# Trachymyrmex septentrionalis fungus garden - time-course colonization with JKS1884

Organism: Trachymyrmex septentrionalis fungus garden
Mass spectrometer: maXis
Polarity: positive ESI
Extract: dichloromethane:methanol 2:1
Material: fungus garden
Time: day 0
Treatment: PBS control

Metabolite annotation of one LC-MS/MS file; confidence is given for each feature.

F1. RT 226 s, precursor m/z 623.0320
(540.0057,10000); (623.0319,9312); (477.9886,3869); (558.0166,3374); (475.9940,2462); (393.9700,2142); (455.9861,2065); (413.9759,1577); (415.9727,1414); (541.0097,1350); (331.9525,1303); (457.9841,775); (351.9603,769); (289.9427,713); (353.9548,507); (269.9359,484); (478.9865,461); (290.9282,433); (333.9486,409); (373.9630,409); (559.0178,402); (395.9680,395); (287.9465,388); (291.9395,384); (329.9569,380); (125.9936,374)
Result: No annotation.

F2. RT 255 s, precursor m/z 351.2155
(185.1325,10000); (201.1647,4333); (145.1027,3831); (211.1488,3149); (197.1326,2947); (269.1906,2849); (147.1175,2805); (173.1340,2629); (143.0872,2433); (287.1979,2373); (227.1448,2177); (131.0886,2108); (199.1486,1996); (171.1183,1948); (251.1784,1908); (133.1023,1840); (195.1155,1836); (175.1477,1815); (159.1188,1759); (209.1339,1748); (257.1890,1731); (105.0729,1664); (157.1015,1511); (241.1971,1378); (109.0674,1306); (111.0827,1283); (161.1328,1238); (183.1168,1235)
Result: Ion C20H31O5+, likely [M+H]+ of C20H30O5; structure open.
Peaks: 269.1906 = C19H25O+ (loss of CH6O4) | 241.1971 = C18H25+ (loss of C2H6O5) | 201.1647 = C15H21+ (loss of C5H10O5) | 199.1486 = C15H19+ (loss of C5H12O5) | 185.1325 = C14H17+ (loss of C6H14O5) | 183.1168 = C14H15+ (loss of C6H16O5) | 173.1340 = C13H17+ (loss of C7H14O5) | 171.1183 = C13H15+ (loss of C7H16O5) | 161.1328 = C12H17+ (loss of C8H14O5) | 157.1015 = C12H13+ (loss of C8H18O5) | 147.1175 = C11H15+ | 145.1027 = C11H13+ | 143.0872 = C11H11+ | 133.1023 = C10H13+

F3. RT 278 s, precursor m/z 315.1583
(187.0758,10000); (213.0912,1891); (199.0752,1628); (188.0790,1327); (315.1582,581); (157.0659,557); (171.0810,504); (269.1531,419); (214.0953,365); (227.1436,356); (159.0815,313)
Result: Ion formula C19H23O4+; adduct and structure open.
Peaks: 315.1582 = C19H23O4+ precursor | 213.0912 = C14H13O2+ (loss of C5H10O2) | 199.0752 = C13H11O2+ (loss of C6H12O2) | 187.0758 = C12H11O2+ (loss of C7H12O2) | 171.0810 = C12H11O+ (loss of C7H12O3) | 157.0659 = C11H9O+ (loss of C8H14O3)

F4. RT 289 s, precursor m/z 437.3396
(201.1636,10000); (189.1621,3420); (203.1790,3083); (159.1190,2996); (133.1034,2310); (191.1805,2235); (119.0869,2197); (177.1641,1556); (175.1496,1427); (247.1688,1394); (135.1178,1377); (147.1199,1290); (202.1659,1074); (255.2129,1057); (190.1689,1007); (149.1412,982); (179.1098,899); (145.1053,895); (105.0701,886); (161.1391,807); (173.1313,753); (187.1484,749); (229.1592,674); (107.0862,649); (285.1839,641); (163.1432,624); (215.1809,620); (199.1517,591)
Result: Ion formula C30H45O2+; adduct and structure open.
Peaks: 255.2129 = C19H27+ (loss of C11H18O2) | 229.1592 = C16H21O+ | 215.1809 = C16H23+ | 201.1636 = C15H21+ | 191.1805 = C14H23+ | 187.1484 = C14H19+ | 177.1641 = C13H21+ | 175.1496 = C13H19+ | 135.1178 = C10H15+ | 119.0869 = C9H11+ | 107.0862 = C8H11+ | 105.0701 = C8H9+

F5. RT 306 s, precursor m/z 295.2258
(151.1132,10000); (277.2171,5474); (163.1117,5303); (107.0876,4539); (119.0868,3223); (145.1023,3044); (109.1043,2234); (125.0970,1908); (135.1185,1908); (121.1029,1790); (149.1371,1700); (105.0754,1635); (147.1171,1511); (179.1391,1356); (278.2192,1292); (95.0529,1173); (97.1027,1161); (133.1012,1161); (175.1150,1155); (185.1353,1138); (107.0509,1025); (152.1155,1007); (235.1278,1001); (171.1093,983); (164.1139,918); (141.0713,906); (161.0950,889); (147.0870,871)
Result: Ion formula C18H31O3+; adduct and structure open.
Peaks: 277.2171 = C18H29O2+ (loss of H2O) | 163.1117 = C11H15O+ (loss of C7H16O2) | 151.1132 = C10H15O+ (loss of C8H16O2) | 147.1171 = C11H15+ (loss of C7H16O3) | 145.1023 = C11H13+ (loss of C7H18O3) | 141.0713 = C11H9+ (loss of C7H22O3) | 135.1185 = C10H15+ (loss of C8H16O3) | 133.1012 = C10H13+ (loss of C8H18O3) | 125.0970 = C8H13O+ (loss of C10H18O2) | 121.1029 = C9H13+ (loss of C9H18O3) | 119.0868 = C9H11+ (loss of C9H20O3) | 97.1027 = C7H13+ (loss of C11H18O3)

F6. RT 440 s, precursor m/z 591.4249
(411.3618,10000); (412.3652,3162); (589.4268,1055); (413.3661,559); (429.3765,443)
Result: Ion C35H59O7+, likely [M+H]+ of C35H58O7; structure open.
Peaks: 429.3765 = C29H49O2+ (loss of C6H10O5) | 411.3618 = C29H47O+ (loss of C6H12O6)
Possible structures for C35H58O7 [M+H]+ (probability): CCC(CCC(C)C1CCC2C3C(=O)C=C4CC(OC5OC(CO)C(O)C(O)C5O)CCC4(C)C3CCC12C)C(C)C: 0.47 | other: 0.53

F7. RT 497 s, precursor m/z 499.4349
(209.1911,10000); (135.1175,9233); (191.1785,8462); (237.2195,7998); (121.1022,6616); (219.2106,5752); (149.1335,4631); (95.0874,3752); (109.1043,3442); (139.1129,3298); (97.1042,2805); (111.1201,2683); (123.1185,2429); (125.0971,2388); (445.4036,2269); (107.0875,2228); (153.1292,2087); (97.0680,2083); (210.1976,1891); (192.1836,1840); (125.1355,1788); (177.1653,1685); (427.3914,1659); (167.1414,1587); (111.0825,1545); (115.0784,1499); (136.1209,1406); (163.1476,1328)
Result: Ion C30H59O5+, likely [M+H]+ of C30H58O5; structure open.
Peaks: 445.4036 = C30H53O2+ (loss of 3 H2O) | 219.2106 = C16H27+ | 209.1911 = C14H25O+ | 177.1653 = C13H21+ | 153.1292 = C10H17O+ | 149.1335 = C11H17+ | 139.1129 = C9H15O+ | 135.1175 = C10H15+ | 125.0971 = C8H13O+ | 123.1185 = C9H15+ | 121.1022 = C9H13+

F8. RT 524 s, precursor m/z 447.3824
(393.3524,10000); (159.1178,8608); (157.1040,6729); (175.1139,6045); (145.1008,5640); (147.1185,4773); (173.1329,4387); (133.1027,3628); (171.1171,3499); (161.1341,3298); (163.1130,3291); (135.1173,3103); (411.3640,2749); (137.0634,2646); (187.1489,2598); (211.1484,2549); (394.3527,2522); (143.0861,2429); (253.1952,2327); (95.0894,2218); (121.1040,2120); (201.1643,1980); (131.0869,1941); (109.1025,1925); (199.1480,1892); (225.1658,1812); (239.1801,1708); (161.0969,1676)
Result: Ion C29H51O3+, likely [M+H]+ of C29H50O3; structure open.
Peaks: 411.3640 = C29H47O+ (loss of 2 H2O) | 393.3524 = C29H45+ (loss of 3 H2O) | 239.1801 = C18H23+ | 225.1658 = C17H21+ | 211.1484 = C16H19+ | 201.1643 = C15H21+ | 199.1480 = C15H19+ | 187.1489 = C14H19+ | 173.1329 = C13H17+ | 171.1171 = C13H15+ | 163.1130 = C11H15O+ | 161.1341 = C12H17+ | 161.0969 = C11H13O+ | 159.1178 = C12H15+ | 147.1185 = C11H15+ | 143.0861 = C11H11+ | 135.1173 = C10H15+ | 133.1027 = C10H13+ | 131.0869 = C10H11+ | 109.1025 = C8H13+

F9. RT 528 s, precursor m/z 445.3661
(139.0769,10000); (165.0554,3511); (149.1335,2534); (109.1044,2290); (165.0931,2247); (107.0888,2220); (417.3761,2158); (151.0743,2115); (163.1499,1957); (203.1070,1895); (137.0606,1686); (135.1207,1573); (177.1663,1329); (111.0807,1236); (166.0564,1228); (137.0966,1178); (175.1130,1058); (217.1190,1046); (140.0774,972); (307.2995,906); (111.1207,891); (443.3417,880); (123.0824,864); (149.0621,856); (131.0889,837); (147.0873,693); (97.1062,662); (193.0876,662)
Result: Ion formula C29H49O3+; adduct and structure open.
Peaks: 417.3761 = C28H49O2+ (loss of CO) | 307.2995 = C21H39O+ (loss of C8H10O2) | 203.1070 = C13H15O2+ | 193.0876 = C11H13O3+ | 175.1130 = C12H15O+ | 165.0554 = C9H9O3+ | 163.1499 = C12H19+ | 149.1335 = C11H17+ | 139.0769 = C8H11O2+ | 137.0966 = C9H13O+ | 137.0606 = C8H9O2+ | 111.0807 = C7H11O+
Possible structures for C29H48O3 [M+H]+ (probability): Cc1c(C)c2c(c(C=O)c1O)CCC(C)(CCCC(C)CCCC(C)CCCC(C)C)O2: 0.08 | CC(=CCC1=C(C)C(=O)C2(C)OC2(C)C1=O)CCCC(C)CCCC(C)CCCC(C)C: 0.04 | other: 0.88

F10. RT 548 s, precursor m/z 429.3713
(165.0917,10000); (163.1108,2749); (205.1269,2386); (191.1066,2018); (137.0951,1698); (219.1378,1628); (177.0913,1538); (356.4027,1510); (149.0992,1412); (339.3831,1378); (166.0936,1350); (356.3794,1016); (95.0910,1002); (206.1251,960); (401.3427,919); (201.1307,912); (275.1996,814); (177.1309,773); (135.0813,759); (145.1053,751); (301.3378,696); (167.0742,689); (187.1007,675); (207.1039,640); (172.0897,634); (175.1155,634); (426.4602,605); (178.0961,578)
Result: Ion formula C29H49O2+; adduct and structure open.
Peaks: 401.3427 = C27H45O2+ (loss of C2H4) | 219.1378 = C14H19O2+ | 191.1066 = C12H15O2+ | 177.0913 = C11H13O2+ | 165.0917 = C10H13O2+ | 135.0813 = C9H11O+

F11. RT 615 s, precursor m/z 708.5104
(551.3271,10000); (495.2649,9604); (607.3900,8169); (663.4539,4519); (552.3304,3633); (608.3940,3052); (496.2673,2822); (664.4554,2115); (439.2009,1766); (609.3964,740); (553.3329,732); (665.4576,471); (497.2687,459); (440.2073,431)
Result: Unassigned.

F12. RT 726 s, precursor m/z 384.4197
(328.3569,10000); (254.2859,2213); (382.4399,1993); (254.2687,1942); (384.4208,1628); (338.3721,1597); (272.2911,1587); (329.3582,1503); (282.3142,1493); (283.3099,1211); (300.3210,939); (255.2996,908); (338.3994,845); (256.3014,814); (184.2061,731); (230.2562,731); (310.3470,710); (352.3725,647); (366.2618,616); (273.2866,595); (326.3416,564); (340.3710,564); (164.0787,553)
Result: Ion formula C25H54NO+; adduct and structure open.
Peaks: 384.4208 = C25H54NO+ precursor | 328.3569 = C21H46NO+ (loss of C4H8) | 326.3416 = C21H44NO+ (loss of C4H10) | 310.3470 = C21H44N+ (loss of C4H10O) | 256.3014 = C17H38N+ (loss of C8H16O) | 254.2859 = C17H36N+ (loss of C8H18O) | 184.2061 = C12H26N+
